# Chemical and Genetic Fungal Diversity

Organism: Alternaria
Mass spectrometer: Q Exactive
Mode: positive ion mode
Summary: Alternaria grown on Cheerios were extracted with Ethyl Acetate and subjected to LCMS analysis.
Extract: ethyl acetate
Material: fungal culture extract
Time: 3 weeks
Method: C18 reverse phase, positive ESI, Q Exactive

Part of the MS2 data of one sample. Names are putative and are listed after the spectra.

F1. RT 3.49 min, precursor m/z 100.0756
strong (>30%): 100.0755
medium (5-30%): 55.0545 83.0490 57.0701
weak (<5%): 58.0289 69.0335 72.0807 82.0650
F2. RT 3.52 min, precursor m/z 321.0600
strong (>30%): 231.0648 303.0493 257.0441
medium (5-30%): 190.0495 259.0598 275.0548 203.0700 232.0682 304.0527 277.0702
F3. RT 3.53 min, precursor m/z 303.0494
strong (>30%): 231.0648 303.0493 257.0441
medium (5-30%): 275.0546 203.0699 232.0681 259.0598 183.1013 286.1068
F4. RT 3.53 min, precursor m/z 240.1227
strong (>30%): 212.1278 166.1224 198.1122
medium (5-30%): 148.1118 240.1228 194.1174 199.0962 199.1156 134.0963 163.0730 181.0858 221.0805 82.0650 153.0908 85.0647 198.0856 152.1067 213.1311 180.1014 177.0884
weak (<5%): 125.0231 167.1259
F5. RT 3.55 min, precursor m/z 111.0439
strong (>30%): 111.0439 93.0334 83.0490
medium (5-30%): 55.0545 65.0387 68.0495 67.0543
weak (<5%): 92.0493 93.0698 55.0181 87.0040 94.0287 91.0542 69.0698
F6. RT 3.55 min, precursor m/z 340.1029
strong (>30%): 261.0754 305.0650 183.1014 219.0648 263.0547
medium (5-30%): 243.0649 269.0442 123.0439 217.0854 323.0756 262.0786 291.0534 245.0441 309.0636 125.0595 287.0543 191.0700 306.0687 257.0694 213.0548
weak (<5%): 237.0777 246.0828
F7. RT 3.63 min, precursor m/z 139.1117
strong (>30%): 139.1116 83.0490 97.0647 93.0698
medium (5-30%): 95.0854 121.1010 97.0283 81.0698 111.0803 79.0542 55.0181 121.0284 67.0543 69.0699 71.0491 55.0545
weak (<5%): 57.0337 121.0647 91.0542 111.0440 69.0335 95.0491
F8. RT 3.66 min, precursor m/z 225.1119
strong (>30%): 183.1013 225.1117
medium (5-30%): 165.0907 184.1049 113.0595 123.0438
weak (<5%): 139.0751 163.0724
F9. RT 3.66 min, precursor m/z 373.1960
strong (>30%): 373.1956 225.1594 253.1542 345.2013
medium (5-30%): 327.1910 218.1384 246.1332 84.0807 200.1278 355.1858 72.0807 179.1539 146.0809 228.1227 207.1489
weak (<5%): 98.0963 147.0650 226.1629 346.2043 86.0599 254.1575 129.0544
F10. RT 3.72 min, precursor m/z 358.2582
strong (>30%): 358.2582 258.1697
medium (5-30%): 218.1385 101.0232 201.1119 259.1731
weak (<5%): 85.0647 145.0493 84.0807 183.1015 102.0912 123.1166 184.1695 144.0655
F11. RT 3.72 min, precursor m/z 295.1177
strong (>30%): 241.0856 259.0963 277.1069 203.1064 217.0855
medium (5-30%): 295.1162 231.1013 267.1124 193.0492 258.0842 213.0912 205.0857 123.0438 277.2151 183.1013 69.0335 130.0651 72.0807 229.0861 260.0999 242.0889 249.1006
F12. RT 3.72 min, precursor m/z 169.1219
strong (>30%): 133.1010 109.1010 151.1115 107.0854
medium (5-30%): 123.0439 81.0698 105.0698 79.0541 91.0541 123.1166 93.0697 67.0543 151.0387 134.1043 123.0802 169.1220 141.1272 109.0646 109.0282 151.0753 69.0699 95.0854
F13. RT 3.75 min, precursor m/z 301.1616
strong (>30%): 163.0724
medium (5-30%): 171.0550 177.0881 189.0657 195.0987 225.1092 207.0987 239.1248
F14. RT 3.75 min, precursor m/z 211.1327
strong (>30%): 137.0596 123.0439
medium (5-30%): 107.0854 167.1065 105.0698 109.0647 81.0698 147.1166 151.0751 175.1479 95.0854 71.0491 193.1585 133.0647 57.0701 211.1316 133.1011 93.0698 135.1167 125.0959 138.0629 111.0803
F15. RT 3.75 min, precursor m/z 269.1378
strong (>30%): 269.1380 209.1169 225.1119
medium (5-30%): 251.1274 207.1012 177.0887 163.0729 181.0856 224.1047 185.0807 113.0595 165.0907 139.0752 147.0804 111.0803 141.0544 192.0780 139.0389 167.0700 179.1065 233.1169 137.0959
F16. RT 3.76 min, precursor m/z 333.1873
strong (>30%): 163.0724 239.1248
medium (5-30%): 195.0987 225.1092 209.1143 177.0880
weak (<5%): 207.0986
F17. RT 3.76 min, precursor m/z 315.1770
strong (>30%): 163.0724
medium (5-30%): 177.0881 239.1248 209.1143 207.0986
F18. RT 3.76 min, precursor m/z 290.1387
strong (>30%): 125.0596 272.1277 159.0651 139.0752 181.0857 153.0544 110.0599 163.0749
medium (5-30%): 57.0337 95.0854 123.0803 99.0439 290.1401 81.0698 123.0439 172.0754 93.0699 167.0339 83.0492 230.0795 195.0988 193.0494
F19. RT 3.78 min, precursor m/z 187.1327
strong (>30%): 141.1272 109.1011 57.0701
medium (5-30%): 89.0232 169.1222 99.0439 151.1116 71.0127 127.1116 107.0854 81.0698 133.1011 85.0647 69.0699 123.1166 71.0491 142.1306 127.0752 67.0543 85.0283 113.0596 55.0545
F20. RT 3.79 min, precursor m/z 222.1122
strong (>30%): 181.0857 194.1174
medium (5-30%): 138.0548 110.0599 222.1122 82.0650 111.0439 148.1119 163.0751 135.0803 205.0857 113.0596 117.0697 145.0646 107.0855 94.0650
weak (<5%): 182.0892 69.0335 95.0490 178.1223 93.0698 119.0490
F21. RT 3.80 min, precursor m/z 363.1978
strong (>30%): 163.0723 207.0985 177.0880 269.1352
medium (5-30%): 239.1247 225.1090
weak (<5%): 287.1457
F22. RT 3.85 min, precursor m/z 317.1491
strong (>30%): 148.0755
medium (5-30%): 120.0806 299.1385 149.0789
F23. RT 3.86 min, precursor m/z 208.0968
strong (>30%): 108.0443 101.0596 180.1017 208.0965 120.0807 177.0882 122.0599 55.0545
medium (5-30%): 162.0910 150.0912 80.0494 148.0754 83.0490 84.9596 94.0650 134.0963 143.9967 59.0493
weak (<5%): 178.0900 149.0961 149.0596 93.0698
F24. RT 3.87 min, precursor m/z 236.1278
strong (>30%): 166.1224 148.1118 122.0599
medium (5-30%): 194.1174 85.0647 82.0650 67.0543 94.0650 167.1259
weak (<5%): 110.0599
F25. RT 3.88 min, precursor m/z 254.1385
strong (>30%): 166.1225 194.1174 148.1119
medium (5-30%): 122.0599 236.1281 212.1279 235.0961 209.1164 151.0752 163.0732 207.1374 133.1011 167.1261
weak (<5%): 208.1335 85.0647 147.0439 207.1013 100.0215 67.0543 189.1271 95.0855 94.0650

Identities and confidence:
F1 (100.0756): Composition C5H10NO+; not identified further.
Peaks:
  m/z 55.0545 C4H7+
  m/z 57.0701 C4H9+
  m/z 58.0289 C2H4NO+
  m/z 69.0335 C4H5O+
  m/z 72.0807 C4H10N+
  m/z 82.0650 C5H8N+
  m/z 83.0490 C5H7O+
  m/z 100.0755 C5H10NO+ (precursor)
F2 (321.0600): Likely formula C15H12O8 ([M+H]+, ion C15H13O8+). Class: Benzene and substituted derivatives.
Candidates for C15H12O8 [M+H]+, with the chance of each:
  alternarian acid, COc1cc(O)c(C(=O)O)c(-c2c(C)cc(C(=O)O)oc2=O)c1 0.30
  Alternatain B, COc1cc(O)c(C(=O)O)c(-c2cc(=O)oc(C(=O)O)c2C)c1 0.07
  COc1cc(O)c(C(=O)O)c(-c2c(C)cc(=O)oc2C(=O)O)c1 0.04
  COc1cc(O)cc(-c2c(C)cc(C(=O)O)oc2=O)c1C(=O)O 0.04
  COc1cc(O)c2c(=O)oc(C(=O)O)c(C(C)=CC(=O)O)c2c1 0.03
  none of these 0.52
Peaks:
  m/z 203.0700 C12H11O3+
  m/z 231.0648 C13H11O4+
  m/z 257.0441 C14H9O5+
  m/z 259.0598 C14H11O5+
  m/z 275.0548 C14H11O6+
  m/z 277.0702 C14H13O6+
  m/z 303.0493 C15H11O7+
F3 (303.0494): Composition C15H11O7+; not identified further.
Peaks:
  m/z 203.0699 C12H11O3+
  m/z 231.0648 C13H11O4+
  m/z 257.0441 C14H9O5+
  m/z 259.0598 C14H11O5+
  m/z 275.0546 C14H11O6+
  m/z 303.0493 C15H11O7+ (precursor)
F4 (240.1227): Composition C12H18NO4+; not identified further.
Peaks:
  m/z 82.0650 C5H8N+
  m/z 85.0647 C5H9O+
  m/z 125.0231 C6H5O3+
  m/z 134.0963 C9H12N+
  m/z 148.1118 C10H14N+
  m/z 152.1067 C9H14NO+
  m/z 153.0908 C9H13O2+
  m/z 166.1224 C10H16NO+
  m/z 180.1014 C10H14NO2+
  m/z 181.0858 C10H13O3+
  m/z 194.1174 C11H16NO2+
  m/z 198.1122 C10H16NO3+
  m/z 199.0962 C10H15O4+
  m/z 212.1278 C11H18NO3+
  m/z 240.1228 C12H18NO4+ (precursor)
F5 (111.0439): Likely formula C6H6O2 ([M+H]+, ion C6H7O2+).
Candidates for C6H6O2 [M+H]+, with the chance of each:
  cyclohex-3-ene-1,2-dione, O=C1C=CCCC1=O 0.04
  2-methylidenecyclopentane-1,3-dione, C=C1C(=O)CCC1=O 0.03
  2-ethenyl-2H-furan-5-one, C=CC1C=CC(=O)O1 0.03
  none of these 0.90
Peaks:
  m/z 55.0181 C3H3O+
  m/z 55.0545 C4H7+
  m/z 65.0387 C5H5+
  m/z 67.0543 C5H7+
  m/z 83.0490 C5H7O+
  m/z 93.0334 C6H5O+
  m/z 111.0439 C6H7O2+ (precursor)
F6 (340.1029): Likely formula C15H14O8 ([M+NH4]+, ion C15H18NO8+).
Candidates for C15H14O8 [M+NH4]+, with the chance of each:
  COc1cc(O)c(C(=O)O)c(C2=CC(=O)OC2(C)CC(=O)O)c1 0.30
  COc1cc(O)c2c(c1)C1(CC(=O)O)OC(=O)CC1(C)OC2=O 0.16
  COc1cc(O)c2c(c1)C(=CC(=O)O)C(C)(CC(=O)O)OC2=O 0.14
  COc1cc(O)c2c(c1)C1(CC(=O)OC1(C)CC(=O)O)OC2=O 0.06
  none of these 0.34
Peaks:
  m/z 123.0439 C7H7O2+
  m/z 125.0595 C7H9O2+
  m/z 183.1014 C10H15O3+
  m/z 191.0700 C11H11O3+
  m/z 213.0548 C13H9O3+
  m/z 217.0854 C13H13O3+
  m/z 219.0648 C12H11O4+
  m/z 243.0649 C14H11O4+
  m/z 245.0441 C13H9O5+
  m/z 261.0754 C14H13O5+
  m/z 263.0547 C13H11O6+
  m/z 269.0442 C15H9O5+
  m/z 287.0543 C15H11O6+
  m/z 305.0650 C15H13O7+
  m/z 323.0756 C15H15O8+
F7 (139.1117): Composition C9H15O+; not identified further.
Peaks:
  m/z 55.0181 C3H3O+
  m/z 55.0545 C4H7+
  m/z 57.0337 C3H5O+
  m/z 67.0543 C5H7+
  m/z 69.0335 C4H5O+
  m/z 69.0699 C5H9+
  m/z 71.0491 C4H7O+
  m/z 79.0542 C6H7+
  m/z 81.0698 C6H9+
  m/z 83.0490 C5H7O+
  m/z 91.0542 C7H7+
  m/z 93.0698 C7H9+
  m/z 95.0491 C6H7O+
  m/z 95.0854 C7H11+
  m/z 97.0647 C6H9O+
  m/z 111.0803 C7H11O+
  m/z 121.1010 C9H13+
  m/z 139.1116 C9H15O+ (precursor)
F8 (225.1119): Likely formula C12H16O4 ([M+H]+, ion C12H17O4+).
Peaks:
  m/z 113.0595 C6H9O2+
  m/z 123.0438 C7H7O2+
  m/z 139.0751 C8H11O2+
  m/z 165.0907 C10H13O2+
  m/z 183.1013 C10H15O3+
  m/z 225.1117 C12H17O4+ (precursor)
F9 (373.1960): Likely formula C17H28N2O7 ([M+H]+, ion C17H29N2O7+).
Peaks:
  m/z 72.0807 C4H10N+
  m/z 84.0807 C5H10N+
  m/z 86.0599 C4H8NO+
  m/z 98.0963 C6H12N+
  m/z 129.0544 C6H9O3+
  m/z 146.0809 C6H12NO3+
  m/z 147.0650 C6H11O4+
  m/z 179.1539 C11H19N2+
  m/z 200.1278 C10H18NO3+
  m/z 207.1489 C12H19N2O+
  m/z 218.1384 C10H20NO4+
  m/z 225.1594 C12H21N2O2+
  m/z 228.1227 C11H18NO4+
  m/z 246.1332 C11H20NO5+
  m/z 253.1542 C13H21N2O3+
  m/z 327.1910 C16H27N2O5+
  m/z 345.2013 C16H29N2O6+
  m/z 355.1858 C17H27N2O6+
  m/z 373.1956 C17H29N2O7+ (precursor)
F10 (358.2582): Likely formula C19H35NO5 ([M+H]+, ion C19H36NO5+).
Candidates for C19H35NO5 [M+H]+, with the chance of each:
  CCCCOC(=O)CCC(=O)OCCN1C(C)(C)CC(O)CC1(C)C (in silico) 0.20
  CC(C)COC(=O)CCC(=O)OCCN1C(C)(C)CC(O)CC1(C)C (in silico) 0.03
  none of these 0.77
Peaks:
  m/z 84.0807 C5H10N+
  m/z 85.0647 C5H9O+
  m/z 101.0232 C4H5O3+
  m/z 102.0912 C5H12NO+
  m/z 123.1166 C9H15+
  m/z 144.0655 C6H10NO3+
  m/z 145.0493 C6H9O4+
  m/z 183.1015 C10H15O3+
  m/z 184.1695 C11H22NO+
  m/z 201.1119 C10H17O4+
  m/z 218.1385 C10H20NO4+
  m/z 258.1697 C13H24NO4+
  m/z 358.2582 C19H36NO5+ (precursor)
F11 (295.1177): Likely formula C15H18O6 ([M+H]+, ion C15H19O6+).
Candidates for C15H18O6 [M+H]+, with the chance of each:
  COc1cc(O)c2c(c1)C1CC(O)C(O)CC1(C)OC2=O 0.29
  Scytalol A, COc1cc(O)c2c(c1)C(O)C1CC(C)(O)OCC1C2=O 0.03
  none of these 0.68
Peaks:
  m/z 69.0335 C4H5O+
  m/z 123.0438 C7H7O2+
  m/z 183.1013 C10H15O3+
  m/z 193.0492 C10H9O4+
  m/z 203.1064 C13H15O2+
  m/z 205.0857 C12H13O3+
  m/z 213.0912 C14H13O2+
  m/z 217.0855 C13H13O3+
  m/z 229.0861 C14H13O3+
  m/z 231.1013 C14H15O3+
  m/z 241.0856 C15H13O3+
  m/z 259.0963 C15H15O4+
  m/z 277.1069 C15H17O5+
  m/z 295.1162 C15H19O6+ (precursor)
F12 (169.1219): Composition C10H17O2+; not identified further.
Peaks:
  m/z 67.0543 C5H7+
  m/z 69.0699 C5H9+
  m/z 79.0541 C6H7+
  m/z 81.0698 C6H9+
  m/z 91.0541 C7H7+
  m/z 93.0697 C7H9+
  m/z 95.0854 C7H11+
  m/z 105.0698 C8H9+
  m/z 107.0854 C8H11+
  m/z 109.0646 C7H9O+
  m/z 109.1010 C8H13+
  m/z 123.0802 C8H11O+
  m/z 123.1166 C9H15+
  m/z 133.1010 C10H13+
  m/z 141.1272 C9H17O+
  m/z 151.1115 C10H15O+
  m/z 169.1220 C10H17O2+ (precursor)
F13 (301.1616): Likely formula C11H20N6O4 ([M+H]+, ion C11H21N6O4+).
Candidates, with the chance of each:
  COCNc1nc(N(CO)COC)nc(N(CO)COC)n1 as [M+H-H2O]+ 0.18
  COCNc1nc(NC(C)=O)nc(N(COC)COC)n1 as [M+H]+ 0.07
  COCN(CO)c1nc(NCO)nc(N(COC)COC)n1 as [M+H-H2O]+ 0.06
  COCNc1nc(N(C)COC)nc(N(C=O)COC)n1 as [M+H]+ 0.04
  none of these 0.65
Peaks:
  m/z 163.0724 C6H7N6+
  m/z 195.0987 C7H11N6O+
  m/z 207.0987 C8H11N6O+
  m/z 225.1092 C8H13N6O2+
  m/z 239.1248 C9H15N6O2+
F14 (211.1327): Composition C12H19O3+; not identified further.
Peaks:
  m/z 57.0701 C4H9+
  m/z 71.0491 C4H7O+
  m/z 81.0698 C6H9+
  m/z 93.0698 C7H9+
  m/z 95.0854 C7H11+
  m/z 105.0698 C8H9+
  m/z 107.0854 C8H11+
  m/z 109.0647 C7H9O+
  m/z 111.0803 C7H11O+
  m/z 123.0439 C7H7O2+
  m/z 125.0959 C8H13O+
  m/z 133.0647 C9H9O+
  m/z 133.1011 C10H13+
  m/z 135.1167 C10H15+
  m/z 137.0596 C8H9O2+
  m/z 147.1166 C11H15+
  m/z 151.0751 C9H11O2+
  m/z 167.1065 C10H15O2+
  m/z 211.1316 C12H19O3+ (precursor)
F15 (269.1378): Formula only (level 4): ion C14H21O5+; adduct uncertain.
Peaks:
  m/z 111.0803 C7H11O+
  m/z 113.0595 C6H9O2+
  m/z 137.0959 C9H13O+
  m/z 139.0389 C7H7O3+
  m/z 139.0752 C8H11O2+
  m/z 141.0544 C7H9O3+
  m/z 147.0804 C10H11O+
  m/z 165.0907 C10H13O2+
  m/z 167.0700 C9H11O3+
  m/z 179.1065 C11H15O2+
  m/z 181.0856 C10H13O3+
  m/z 185.0807 C9H13O4+
  m/z 192.0780 C11H12O3+•
  m/z 207.1012 C12H15O3+
  m/z 209.1169 C12H17O3+
  m/z 224.1047 C12H16O4+•
  m/z 225.1119 C12H17O4+
  m/z 233.1169 C14H17O3+
  m/z 251.1274 C14H19O4+
  m/z 269.1380 C14H21O5+ (precursor)
F16 (333.1873): Likely formula C12H24N6O5 ([M+H]+, ion C12H25N6O5+).
Candidates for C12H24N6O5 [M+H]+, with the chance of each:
  COCN(COC)c1nc(NCO)nc(N(COC)COC)n1 0.47
  COCNc1nc(N(CO)COC)nc(N(COC)COC)n1 0.30
  none of these 0.23
Peaks:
  m/z 163.0724 C6H7N6+
  m/z 177.0880 C7H9N6+
  m/z 239.1248 C9H15N6O2+
F17 (315.1770): Composition C12H23N6O4+; not identified further. This ion alone may not settle the call.
Peaks:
  m/z 163.0724 C6H7N6+
  m/z 209.1143 C8H13N6O+
  m/z 239.1248 C9H15N6O2+
F18 (290.1387): Likely formula C16H19NO4 ([M+H]+, ion C16H20NO4+).
Peaks:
  m/z 57.0337 C3H5O+
  m/z 81.0698 C6H9+
  m/z 83.0492 C5H7O+
  m/z 93.0699 C7H9+
  m/z 95.0854 C7H11+
  m/z 99.0439 C5H7O2+
  m/z 110.0599 C6H8NO+
  m/z 123.0439 C7H7O2+
  m/z 123.0803 C8H11O+
  m/z 125.0596 C7H9O2+
  m/z 139.0752 C8H11O2+
  m/z 153.0544 C8H9O3+
  m/z 159.0651 C7H11O4+
  m/z 163.0749 C10H11O2+
  m/z 167.0339 C8H7O4+
  m/z 172.0754 C11H10NO+
  m/z 181.0857 C10H13O3+
  m/z 193.0494 C10H9O4+
  m/z 272.1277 C16H18NO3+
  m/z 290.1401 C16H20NO4+ (precursor)
F19 (187.1327): Likely formula C10H18O3 ([M+H]+, ion C10H19O3+).
Peaks:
  m/z 55.0545 C4H7+
  m/z 57.0701 C4H9+
  m/z 67.0543 C5H7+
  m/z 69.0699 C5H9+
  m/z 71.0127 C3H3O2+
  m/z 71.0491 C4H7O+
  m/z 81.0698 C6H9+
  m/z 85.0283 C4H5O2+
  m/z 85.0647 C5H9O+
  m/z 89.0232 C3H5O3+
  m/z 99.0439 C5H7O2+
  m/z 107.0854 C8H11+
  m/z 109.1011 C8H13+
  m/z 113.0596 C6H9O2+
  m/z 123.1166 C9H15+
  m/z 127.0752 C7H11O2+
  m/z 127.1116 C8H15O+
  m/z 133.1011 C10H13+
  m/z 141.1272 C9H17O+
  m/z 151.1116 C10H15O+
  m/z 169.1222 C10H17O2+
F20 (222.1122): Composition C12H16NO3+; not identified further.
Peaks:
  m/z 69.0335 C4H5O+
  m/z 82.0650 C5H8N+
  m/z 93.0698 C7H9+
  m/z 94.0650 C6H8N+
  m/z 95.0490 C6H7O+
  m/z 107.0855 C8H11+
  m/z 110.0599 C6H8NO+
  m/z 111.0439 C6H7O2+
  m/z 113.0596 C6H9O2+
  m/z 117.0697 C9H9+
  m/z 119.0490 C8H7O+
  m/z 135.0803 C9H11O+
  m/z 138.0548 C7H8NO2+
  m/z 145.0646 C10H9O+
  m/z 148.1119 C10H14N+
  m/z 163.0751 C10H11O2+
  m/z 178.1223 C11H16NO+
  m/z 181.0857 C10H13O3+
  m/z 194.1174 C11H16NO2+
  m/z 205.0857 C12H13O3+
  m/z 222.1122 C12H16NO3+ (precursor)
F21 (363.1978): Likely formula C13H26N6O6 ([M+H]+, ion C13H27N6O6+).
Candidates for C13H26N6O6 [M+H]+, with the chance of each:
  COCN(CO)c1nc(N(CO)COC)nc(N(COC)COC)n1 0.46
  COCN(COC)c1nc(N(CO)CO)nc(N(COC)COC)n1 0.23
  none of these 0.31
Peaks:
  m/z 163.0723 C6H7N6+
  m/z 177.0880 C7H9N6+
  m/z 269.1352 C10H17N6O3+
  m/z 287.1457 C10H19N6O4+
F22 (317.1491): Tentative composition C17H21N2O4+.
Peaks:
  m/z 120.0806 C8H10N+
  m/z 148.0755 C9H10NO+
  m/z 299.1385 C17H19N2O3+
F23 (208.0968): Composition C11H14NO3+; not identified further.
Candidates, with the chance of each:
  5-[2-formyl-5-(hydroxymethyl)pyrrol-1-yl]pentanoic acid, O=Cc1ccc(CO)n1CCCCC(=O)O as [M+H-H2O]+ (in silico) 0.06
  CC(C)C1C(=O)OCc2ccc(C=O)n21 as [M+H]+ 0.06
  CC(CC(=O)O)Cn1c(C=O)ccc1CO as [M+H-H2O]+ (in silico) 0.03
  none of these 0.85
Peaks:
  m/z 55.0545 C4H7+
  m/z 59.0493 C3H7O+
  m/z 80.0494 C5H6N+
  m/z 83.0490 C5H7O+
  m/z 93.0698 C7H9+
  m/z 94.0650 C6H8N+
  m/z 101.0596 C5H9O2+
  m/z 108.0443 C6H6NO+
  m/z 120.0807 C8H10N+
  m/z 122.0599 C7H8NO+
  m/z 134.0963 C9H12N+
  m/z 148.0754 C9H10NO+
  m/z 149.0596 C9H9O2+
  m/z 149.0961 C10H13O+
  m/z 150.0912 C9H12NO+
  m/z 162.0910 C10H12NO+
  m/z 180.1017 C10H14NO2+
  m/z 208.0965 C11H14NO3+ (precursor)
F24 (236.1278): Composition C13H18NO3+; not identified further.
Peaks:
  m/z 67.0543 C5H7+
  m/z 82.0650 C5H8N+
  m/z 85.0647 C5H9O+
  m/z 94.0650 C6H8N+
  m/z 110.0599 C6H8NO+
  m/z 122.0599 C7H8NO+
  m/z 148.1118 C10H14N+
  m/z 166.1224 C10H16NO+
  m/z 194.1174 C11H16NO2+
F25 (254.1385): Likely formula C13H19NO4 ([M+H]+, ion C13H20NO4+).
Peaks:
  m/z 67.0543 C5H7+
  m/z 85.0647 C5H9O+
  m/z 94.0650 C6H8N+
  m/z 95.0855 C7H11+
  m/z 122.0599 C7H8NO+
  m/z 133.1011 C10H13+
  m/z 148.1119 C10H14N+
  m/z 151.0752 C9H11O2+
  m/z 166.1225 C10H16NO+
  m/z 194.1174 C11H16NO2+
  m/z 207.1013 C12H15O3+
  m/z 208.1335 C12H18NO2+
  m/z 209.1164 C12H17O3+
  m/z 212.1279 C11H18NO3+
  m/z 236.1281 C13H18NO3+
